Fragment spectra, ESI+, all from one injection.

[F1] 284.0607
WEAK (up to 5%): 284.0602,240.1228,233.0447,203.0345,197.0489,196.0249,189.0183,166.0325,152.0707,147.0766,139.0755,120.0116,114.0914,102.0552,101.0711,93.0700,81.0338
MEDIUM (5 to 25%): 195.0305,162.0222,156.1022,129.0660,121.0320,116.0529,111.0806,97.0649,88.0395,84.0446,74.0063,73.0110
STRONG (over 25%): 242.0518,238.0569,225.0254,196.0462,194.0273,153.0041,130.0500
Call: Likely formula C9H17NO5S2 ([M+H]+, ion C9H18NO5S2+). Likely class: Carboxylic acids and derivatives. Confidence 0.96. Eluted at 61 s.
Possible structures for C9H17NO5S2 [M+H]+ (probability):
  CC(=O)NC(CSCCCS(C)(=O)=O)C(=O)O (in silico), p=13%
  2-acetamido-3-(2-ethylsulfonylethylsulfanyl)propanoic acid, CCS(=O)(=O)CCSCC(NC(C)=O)C(=O)O, p=6%
  something else, p=81%
Peak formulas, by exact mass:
  284.0602 C9H18NO5S2+ (precursor)
  242.0518 C7H16NO4S2+
  238.0569 C8H16NO3S2+
  225.0254 C7H13O4S2+
  196.0462 C6H14NO2S2+
  194.0273 C9H8NO2S+
  166.0325 C8H8NOS+
  162.0222 C5H8NO3S+
  156.1022 C8H14NO2+
  153.0041 C4H9O2S2+
  139.0755 C8H11O2+
  130.0500 C5H8NO3+
  121.0320 C4H9O2S+
  116.0529 C5H10NS+
  111.0806 C7H11O+
  97.0649 C6H9O+
  88.0395 C3H6NO2+
  84.0446 C4H6NO+
  74.0063 C2H4NS+
  73.0110 C3H5S+

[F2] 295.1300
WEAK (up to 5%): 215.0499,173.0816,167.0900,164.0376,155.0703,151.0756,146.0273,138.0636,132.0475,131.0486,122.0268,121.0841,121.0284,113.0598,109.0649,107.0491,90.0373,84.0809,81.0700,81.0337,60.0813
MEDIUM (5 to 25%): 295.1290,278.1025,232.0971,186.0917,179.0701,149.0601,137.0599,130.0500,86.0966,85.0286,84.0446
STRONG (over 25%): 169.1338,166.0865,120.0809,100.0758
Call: Level 3: C14H18N2O5 | [M+H]+ | Glutamylphenylalanine or isomer | NC(CCC(=O)NC(Cc1ccccc1)C(=O)O)C(=O)O. Eluted at 66 s.
Peak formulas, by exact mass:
  295.1290 C14H19N2O5+ (precursor)
  278.1025 C14H16NO5+
  232.0971 C13H14NO3+
  186.0917 C12H12NO+
  166.0865 C9H12NO2+
  149.0601 C9H9O2+
  131.0486 C9H7O+
  130.0500 C5H8NO3+
  120.0809 C8H10N+
  84.0446 C4H6NO+

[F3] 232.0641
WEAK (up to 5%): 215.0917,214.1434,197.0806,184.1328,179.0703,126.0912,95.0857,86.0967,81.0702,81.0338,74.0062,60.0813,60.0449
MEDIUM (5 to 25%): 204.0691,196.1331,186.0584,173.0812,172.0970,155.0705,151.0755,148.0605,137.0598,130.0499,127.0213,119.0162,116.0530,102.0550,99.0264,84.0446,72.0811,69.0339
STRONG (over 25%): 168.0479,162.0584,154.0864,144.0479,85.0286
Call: Composition C9H14NO4S+; not identified further. Confidence 0.93. Eluted at 76 s.
Possible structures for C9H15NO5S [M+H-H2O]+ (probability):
  CC(=O)NC(CSCC(C)C(=O)O)C(=O)O, p=7%
  CC(=O)NC(CSCCCC(=O)O)C(=O)O (in silico), p=3%
  something else, p=90%
Peak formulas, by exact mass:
  204.0691 C8H14NO3S+
  186.0584 C8H12NO2S+
  173.0812 C8H13O4+
  172.0970 C8H14NO3+
  168.0479 C8H10NOS+
  162.0584 C6H12NO2S+
  155.0705 C8H11O3+
  154.0864 C8H12NO2+
  151.0755 C9H11O2+
  148.0605 C5H10NO4+
  144.0479 C6H10NOS+
  137.0598 C8H9O2+
  130.0499 C5H8NO3+
  127.0213 C6H7OS+
  119.0162 C4H7O2S+
  116.0530 C5H10NS+
  102.0550 C4H8NO2+
  99.0264 C5H7S+
  86.0967 C5H12N+
  85.0286 C4H5O2+
  84.0446 C4H6NO+
  81.0338 C5H5O+
  72.0811 C4H10N+
  69.0339 C4H5O+
  60.0449 C2H6NO+

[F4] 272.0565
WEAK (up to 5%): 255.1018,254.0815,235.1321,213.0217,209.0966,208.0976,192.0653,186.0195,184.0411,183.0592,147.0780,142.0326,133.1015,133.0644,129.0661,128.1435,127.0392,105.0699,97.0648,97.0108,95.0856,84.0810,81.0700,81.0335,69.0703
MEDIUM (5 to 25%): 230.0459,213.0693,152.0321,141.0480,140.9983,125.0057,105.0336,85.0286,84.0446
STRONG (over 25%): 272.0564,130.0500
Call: Likely formula C9H15NO5S ([M+Na]+, ion C9H15NNaO5S+). Likely class: Carboxylic acids and derivatives. This ion alone may not settle the call. Confidence 0.92. Eluted at 82 s.
Peak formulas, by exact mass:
  272.0564 C9H15NNaO5S+ (precursor)
  230.0459 C7H13NNaO4S+
  213.0217 C9H9O4S+
  186.0195 C5H9NNaO3S+
  184.0411 C6H11NNaO2S+
  152.0321 C5H7NNaO3+
  147.0780 C8H12NaO+
  142.0326 C6H8NOS+
  140.9983 C4H6NaO2S+
  133.0644 C9H9O+
  130.0500 C5H8NO3+
  127.0392 C6H7O3+
  125.0057 C6H5OS+
  105.0699 C8H9+
  105.0336 C7H5O+
  97.0648 C6H9O+
  97.0108 C5H5S+
  95.0856 C7H11+
  85.0286 C4H5O2+
  84.0810 C5H10N+
  84.0446 C4H6NO+
  81.0700 C6H9+
  81.0335 C5H5O+
  69.0703 C5H9+

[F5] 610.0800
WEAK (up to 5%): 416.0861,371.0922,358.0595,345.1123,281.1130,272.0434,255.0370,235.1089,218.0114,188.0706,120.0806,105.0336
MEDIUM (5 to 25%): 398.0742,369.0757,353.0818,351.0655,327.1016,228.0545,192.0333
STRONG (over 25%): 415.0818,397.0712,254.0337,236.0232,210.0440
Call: No annotation. Eluted at 83 s.

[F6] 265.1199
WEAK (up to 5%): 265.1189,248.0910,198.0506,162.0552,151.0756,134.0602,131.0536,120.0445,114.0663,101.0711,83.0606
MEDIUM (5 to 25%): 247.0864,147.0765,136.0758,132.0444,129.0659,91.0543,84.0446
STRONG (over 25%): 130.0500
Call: Likely formula C13H16N2O4 ([M+H]+, ion C13H17N2O4+). Confidence 0.79. Eluted at 84 s.
Possible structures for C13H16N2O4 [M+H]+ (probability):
  Phenylacetylglutamine, NC(=O)CCC(NC(=O)Cc1ccccc1)C(=O)O, p=10%
  something else, p=90%
Peak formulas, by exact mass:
  265.1189 C13H17N2O4+ (precursor)
  162.0552 C9H8NO2+
  147.0765 C5H11N2O3+
  136.0758 C8H10NO+
  132.0444 C8H6NO+
  130.0500 C5H8NO3+
  129.0659 C5H9N2O2+
  120.0445 C7H6NO+
  91.0543 C7H7+
  84.0446 C4H6NO+
  83.0606 C4H7N2+

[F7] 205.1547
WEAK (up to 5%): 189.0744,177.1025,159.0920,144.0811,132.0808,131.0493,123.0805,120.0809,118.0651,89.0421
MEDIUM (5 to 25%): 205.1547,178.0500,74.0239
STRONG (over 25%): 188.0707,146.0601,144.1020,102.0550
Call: Likely formula C9H20N2O3 ([M+H]+, ion C9H21N2O3+). Likely class: Carboxylic acids and derivatives. Confidence 0.94. Eluted at 86 s.
Peak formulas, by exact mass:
  205.1547 C9H21N2O3+ (precursor)
  144.1020 C7H14NO2+
  120.0809 C8H10N+
  102.0550 C4H8NO2+
  74.0239 C2H4NO2+

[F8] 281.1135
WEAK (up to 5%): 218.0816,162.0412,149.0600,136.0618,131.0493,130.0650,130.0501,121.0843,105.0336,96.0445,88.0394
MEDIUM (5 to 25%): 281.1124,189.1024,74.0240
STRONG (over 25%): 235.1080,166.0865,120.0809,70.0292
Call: Composition C13H17N2O5+; not identified further. Confidence 1.00. Eluted at 89 s.
Peak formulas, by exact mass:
  281.1124 C13H17N2O5+ (precursor)
  235.1080 C12H15N2O3+
  218.0816 C12H12NO3+
  189.1024 C11H13N2O+
  166.0865 C9H12NO2+
  130.0501 C5H8NO3+
  120.0809 C8H10N+
  74.0240 C2H4NO2+
  70.0292 C3H4NO+

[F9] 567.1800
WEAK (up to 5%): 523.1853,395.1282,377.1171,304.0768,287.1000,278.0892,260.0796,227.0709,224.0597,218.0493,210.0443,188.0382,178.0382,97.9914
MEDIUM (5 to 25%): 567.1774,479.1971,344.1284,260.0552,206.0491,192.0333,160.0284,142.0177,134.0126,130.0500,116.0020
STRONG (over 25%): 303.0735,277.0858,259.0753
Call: No annotation. Eluted at 93 s.

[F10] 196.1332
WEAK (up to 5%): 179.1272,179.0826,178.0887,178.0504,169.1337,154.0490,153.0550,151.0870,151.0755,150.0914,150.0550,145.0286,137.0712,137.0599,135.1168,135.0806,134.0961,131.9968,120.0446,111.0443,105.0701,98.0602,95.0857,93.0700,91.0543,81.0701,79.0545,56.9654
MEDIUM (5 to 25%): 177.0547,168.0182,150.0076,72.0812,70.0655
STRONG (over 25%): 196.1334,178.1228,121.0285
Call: Composition C11H18NO2+; not identified further. Confidence 0.91. Eluted at 94 s.
Peak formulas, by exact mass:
  196.1334 C11H18NO2+ (precursor)
  178.1228 C11H16NO+
  151.0755 C9H11O2+
  150.0914 C9H12NO+
  137.0599 C8H9O2+
  135.1168 C10H15+
  93.0700 C7H9+
  72.0812 C4H10N+
  70.0655 C4H8N+

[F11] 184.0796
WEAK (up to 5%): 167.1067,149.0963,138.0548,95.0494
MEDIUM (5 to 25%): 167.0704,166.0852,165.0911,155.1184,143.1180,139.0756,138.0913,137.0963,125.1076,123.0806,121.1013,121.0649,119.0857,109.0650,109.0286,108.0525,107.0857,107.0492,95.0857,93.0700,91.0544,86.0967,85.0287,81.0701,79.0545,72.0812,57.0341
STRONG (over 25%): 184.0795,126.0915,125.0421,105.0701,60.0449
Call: Likely formula C9H13NOS ([M+H]+, ion C9H14NOS+). Confidence 0.91. Eluted at 105 s.
Peak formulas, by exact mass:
  184.0795 C9H14NOS+ (precursor)
  138.0913 C8H12NO+
  137.0963 C9H13O+
  126.0915 C7H12NO+
  125.0421 C7H9S+
  123.0806 C8H11O+
  121.1013 C9H13+
  121.0649 C8H9O+
  119.0857 C9H11+
  109.0650 C7H9O+
  107.0857 C8H11+
  107.0492 C7H7O+
  105.0701 C8H9+
  95.0857 C7H11+
  95.0494 C6H7O+
  93.0700 C7H9+
  91.0544 C7H7+
  86.0967 C5H12N+
  81.0701 C6H9+
  79.0545 C6H7+
  72.0812 C4H10N+
  60.0449 C2H6NO+
  57.0341 C3H5O+

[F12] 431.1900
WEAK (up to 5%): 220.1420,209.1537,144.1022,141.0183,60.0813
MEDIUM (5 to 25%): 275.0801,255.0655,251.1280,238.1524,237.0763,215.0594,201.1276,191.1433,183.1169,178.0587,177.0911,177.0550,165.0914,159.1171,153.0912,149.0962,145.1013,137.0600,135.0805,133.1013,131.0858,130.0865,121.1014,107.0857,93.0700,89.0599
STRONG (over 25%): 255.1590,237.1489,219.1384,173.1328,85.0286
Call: Likely formula C20H30O10 ([M+H]+, ion C20H31O10+). Confidence 0.94. Eluted at 138 s.
Peak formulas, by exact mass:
  255.1590 C14H23O4+
  251.1280 C14H19O4+
  237.1489 C14H21O3+
  237.0763 C12H13O5+
  219.1384 C14H19O2+
  209.1537 C13H21O2+
  201.1276 C14H17O+
  191.1433 C13H19O+
  183.1169 C14H15+
  177.0911 C11H13O2+
  177.0550 C10H9O3+
  173.1328 C13H17+
  165.0914 C10H13O2+
  159.1171 C12H15+
  153.0912 C9H13O2+
  149.0962 C10H13O+
  145.1013 C11H13+
  141.0183 C6H5O4+
  137.0600 C8H9O2+
  135.0805 C9H11O+
  133.1013 C10H13+
  131.0858 C10H11+
  121.1014 C9H13+
  107.0857 C8H11+
  93.0700 C7H9+
  89.0599 C4H9O2+
  85.0286 C4H5O2+

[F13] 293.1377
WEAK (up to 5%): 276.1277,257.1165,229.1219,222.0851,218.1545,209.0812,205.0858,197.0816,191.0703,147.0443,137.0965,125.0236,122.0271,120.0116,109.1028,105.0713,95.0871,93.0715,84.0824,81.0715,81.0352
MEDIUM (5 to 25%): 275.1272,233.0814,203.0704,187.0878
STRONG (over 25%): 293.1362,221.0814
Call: Likely formula C16H20O5 ([M+H]+, ion C16H21O5+). Likely class: Benzopyrans. Confidence 0.89. Eluted at 138 s.
Peak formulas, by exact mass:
  293.1362 C16H21O5+ (precursor)
  275.1272 C16H19O4+
  257.1165 C16H17O3+
  233.0814 C13H13O4+
  221.0814 C12H13O4+
  203.0704 C12H11O3+

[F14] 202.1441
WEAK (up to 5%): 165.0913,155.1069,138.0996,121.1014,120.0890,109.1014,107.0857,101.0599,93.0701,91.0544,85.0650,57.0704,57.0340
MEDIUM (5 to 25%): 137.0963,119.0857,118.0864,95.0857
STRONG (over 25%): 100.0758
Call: Level 3: related to the [M+H]+ ion of GABA-C5:0, CCCCC(=O)NCCCC(=O)O, with +CH2 (+14.0157 Da). 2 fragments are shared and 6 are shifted. Likely C10H19NO3, observed as [M+H]+. The link is tentative. Eluted at 139 s.
Peak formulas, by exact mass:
  118.0864 C5H12NO2+
  101.0599 C5H9O2+
  100.0758 C5H10NO+
  85.0650 C5H9O+
  57.0704 C4H9+

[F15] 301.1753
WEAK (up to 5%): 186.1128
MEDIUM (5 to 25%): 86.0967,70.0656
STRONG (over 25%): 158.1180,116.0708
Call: Likely formula C14H24N2O5 ([M+H]+, ion C14H25N2O5+). Likely class: Carboxylic acids and derivatives. Confidence 0.99. Eluted at 149 s.
Possible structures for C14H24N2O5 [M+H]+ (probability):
  CCC(C)C(NC(=O)C(C)O)C(=O)N1CCCC1C(=O)O (in silico), p=14%
  something else, p=86%
Peak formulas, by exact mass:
  158.1180 C8H16NO2+
  116.0708 C5H10NO2+
  86.0967 C5H12N+
  70.0656 C4H8N+

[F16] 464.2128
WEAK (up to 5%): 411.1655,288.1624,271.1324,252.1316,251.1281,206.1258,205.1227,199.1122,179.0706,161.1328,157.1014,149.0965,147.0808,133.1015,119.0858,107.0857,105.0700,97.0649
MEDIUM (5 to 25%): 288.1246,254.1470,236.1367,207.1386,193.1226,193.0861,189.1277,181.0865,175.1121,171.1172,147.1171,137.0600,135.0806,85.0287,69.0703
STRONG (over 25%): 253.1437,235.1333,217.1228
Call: Formula C20H30O11 ([M+NH4]+), rings plus double bonds: 6. No structure assigned. Eluted at 149 s.
Peak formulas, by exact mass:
  271.1324 C17H19O3+
  253.1437 C14H21O4+
  235.1333 C14H19O3+
  217.1228 C14H17O2+
  207.1386 C13H19O2+
  199.1122 C14H15O+
  193.1226 C12H17O2+
  193.0861 C11H13O3+
  189.1277 C13H17O+
  181.0865 C10H13O3+
  175.1121 C12H15O+
  171.1172 C13H15+
  157.1014 C12H13+
  147.1171 C11H15+
  147.0808 C10H11O+
  137.0600 C8H9O2+
  135.0806 C9H11O+
  133.1015 C10H13+
  97.0649 C6H9O+
  85.0287 C4H5O2+
  69.0703 C5H9+

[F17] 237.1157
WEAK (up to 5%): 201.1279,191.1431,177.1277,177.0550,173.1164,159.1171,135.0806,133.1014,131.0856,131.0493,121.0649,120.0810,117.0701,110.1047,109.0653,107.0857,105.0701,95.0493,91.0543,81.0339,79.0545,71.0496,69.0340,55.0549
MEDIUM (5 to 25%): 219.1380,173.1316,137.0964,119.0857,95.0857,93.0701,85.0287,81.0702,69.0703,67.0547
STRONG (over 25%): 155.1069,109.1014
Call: Likely formula C10H20O4S ([M+H]+, ion C10H21O4S+). Confidence 0.91. Eluted at 150 s.
Possible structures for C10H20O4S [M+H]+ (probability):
  C[S+]([O-])CCCCCCC(O)CC(=O)O (in silico), p=7%
  C[S+]([O-])CCCCCC(O)CCC(=O)O (in silico), p=4%
  something else, p=89%
Peak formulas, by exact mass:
  155.1069 C9H15O2+
  137.0964 C9H13O+
  135.0806 C9H11O+
  119.0857 C9H11+
  109.1014 C8H13+
  107.0857 C8H11+
  95.0857 C7H11+
  95.0493 C6H7O+
  93.0701 C7H9+
  85.0287 C4H5O2+
  81.0702 C6H9+
  69.0703 C5H9+
  67.0547 C5H7+

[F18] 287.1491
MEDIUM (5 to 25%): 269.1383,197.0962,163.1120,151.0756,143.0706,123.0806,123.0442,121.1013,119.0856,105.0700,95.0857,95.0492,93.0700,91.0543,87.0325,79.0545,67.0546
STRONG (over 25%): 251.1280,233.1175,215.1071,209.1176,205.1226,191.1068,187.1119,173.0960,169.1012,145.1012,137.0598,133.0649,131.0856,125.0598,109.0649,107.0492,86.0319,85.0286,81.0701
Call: Likely formula C14H22O6 ([M+H]+, ion C14H23O6+). Confidence 0.92. Eluted at 156 s.
Peak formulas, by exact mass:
  269.1383 C14H21O5+
  251.1280 C14H19O4+
  233.1175 C14H17O3+
  215.1071 C14H15O2+
  209.1176 C12H17O3+
  205.1226 C13H17O2+
  197.0962 C14H13O+
  191.1068 C12H15O2+
  187.1119 C13H15O+
  173.0960 C12H13O+
  169.1012 C13H13+
  163.1120 C11H15O+
  151.0756 C9H11O2+
  145.1012 C11H13+
  143.0706 C7H11O3+
  137.0598 C8H9O2+
  133.0649 C9H9O+
  131.0856 C10H11+
  125.0598 C7H9O2+
  123.0806 C8H11O+
  123.0442 C7H7O2+
  121.1013 C9H13+
  119.0856 C9H11+
  109.0649 C7H9O+
  107.0492 C7H7O+
  105.0700 C8H9+
  95.0857 C7H11+
  95.0492 C6H7O+
  93.0700 C7H9+
  91.0543 C7H7+
  85.0286 C4H5O2+
  81.0701 C6H9+
  79.0545 C6H7+
  67.0546 C5H7+

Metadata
Source: Homo sapiens
MS platform: Q Exactive
Preparation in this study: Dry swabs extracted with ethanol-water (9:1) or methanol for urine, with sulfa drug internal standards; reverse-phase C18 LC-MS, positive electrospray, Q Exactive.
Run details: method: C18 positive ESI, Q Exactive; clinical group: healthy; material: urine; extract: methanol
Title: Amerindians UrbanizationGradient
